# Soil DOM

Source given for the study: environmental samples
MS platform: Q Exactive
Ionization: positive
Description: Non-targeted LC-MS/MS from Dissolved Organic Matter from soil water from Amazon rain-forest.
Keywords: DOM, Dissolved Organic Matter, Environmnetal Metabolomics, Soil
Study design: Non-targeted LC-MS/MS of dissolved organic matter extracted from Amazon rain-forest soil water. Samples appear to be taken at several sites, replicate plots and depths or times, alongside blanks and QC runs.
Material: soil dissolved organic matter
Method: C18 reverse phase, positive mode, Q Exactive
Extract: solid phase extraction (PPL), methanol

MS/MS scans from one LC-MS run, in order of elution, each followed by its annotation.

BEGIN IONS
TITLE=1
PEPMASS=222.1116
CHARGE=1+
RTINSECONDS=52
222.1118 100 C12H16NO3+ precursor
204.1008 9 C12H14NO2+ loss of H2O
176.0694 4 C10H10NO2+ loss of C2H6O
176.1056 4 C11H14NO+ loss of CH2O2
119.0486 3 C8H7O+
164.0698 3 C9H10NO2+ loss of C3H6O
178.0676 3
204.0629 3
178.1211 3 C11H16NO+ loss of CO2
190.0674 3
163.0385 2 C9H7O3+ loss of C3H9N
178.0852 2 C10H12NO2+ loss of C2H4O
194.0442 2
162.0909 2 C10H12NO+ loss of C2H4O2
138.0543 2 C7H8NO2+ loss of C5H8O
160.1110 1 C11H14N+ loss of CH2O3
163.0743 1 C10H11O2+ loss of C2H5NO
158.0957 1 C11H12N+ loss of CH2O2 + H2O
132.0805 1 C9H10N+ loss of C3H6O3
91.0539 1 C7H7+
194.0800 1 C10H12NO3+ loss of C2H4
148.0748 1 C9H10NO+ loss of C3H6O2
179.0755 1
126.0542 1 C6H8NO2+ loss of C6H8O
154.0487 1 C7H8NO3+ loss of C5H8
END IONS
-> The ion is C12H16NO3+. Confidence 0.98.

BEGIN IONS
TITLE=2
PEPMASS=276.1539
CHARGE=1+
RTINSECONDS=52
218.1014 100 C9H16NO5+ loss of C2H6N2
276.1537 91 C11H22N3O5+ precursor
200.0909 50 C9H14NO4+ loss of C2H8N2O
89.0594 30 C4H9O2+
143.0807 25 C6H11N2O2+
171.1122 22 C8H15N2O2+
189.1222 20 C8H17N2O3+ loss of C3H5NO2
231.1329 16 C10H19N2O4+ loss of CH3NO
158.0806 15 C7H12NO3+
174.1116 14 C8H16NO3+
102.0544 8 C4H8NO2+
259.1279 8 C11H19N2O5+ loss of NH3
112.0753 8 C6H10NO+
172.0954 7 C8H14NO3+
139.0859 7 C7H11N2O+
126.0542 7 C6H8NO2+
186.0748 5 C8H12NO4+ loss of C3H10N2O
140.0702 4 C7H10NO2+
END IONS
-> Best ion formula, uncertain: C11H22N3O5+. Confidence 0.56.

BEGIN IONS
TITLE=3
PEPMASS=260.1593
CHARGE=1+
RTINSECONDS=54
109.0755 100 C6H9N2+
242.1488 58 C11H20N3O3+ loss of H2O
260.1596 15 C11H22N3O4+ precursor
199.1067 10 C9H15N2O3+ loss of C2H7NO
202.1062 9 C9H16NO4+ loss of C2H6N2
112.0387 9 C5H6NO2+
89.0594 8 C4H9O2+
142.0857 8 C7H12NO2+
134.0804 5 C5H12NO3+
158.0807 4 C7H12NO3+
183.1119 4 C9H15N2O2+ loss of C2H7NO2
END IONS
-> C11H22N3O4+; most likely C11H21N3O4 as [M+H]+. No structure assigned. Confidence 0.90.

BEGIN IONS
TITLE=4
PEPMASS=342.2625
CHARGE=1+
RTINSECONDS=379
342.2625 100 C19H36NO4+ precursor
123.1163 23 C9H15+
140.1427 15 C9H18N+
81.0697 10 C6H9+
84.0805 5 C5H10N+
203.1274 2 C10H19O4+
95.0850 1 C7H11+
END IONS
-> The ion is C19H36NO4+. Likely class: Fatty Acyls. Confidence 1.00.

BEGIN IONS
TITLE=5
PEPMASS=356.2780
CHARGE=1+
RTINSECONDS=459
356.2780 100 C20H38NO4+ precursor
123.1162 22 C9H15+
140.1426 13 C9H18N+
81.0696 9 C6H9+
84.0805 4 C5H10N+
217.1427 2 C11H21O4+
95.0852 2 C7H11+
139.1109 1 C9H15O+
END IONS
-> The ion is C20H38NO4+. Likely class: Fatty Acyls. Confidence 1.00.
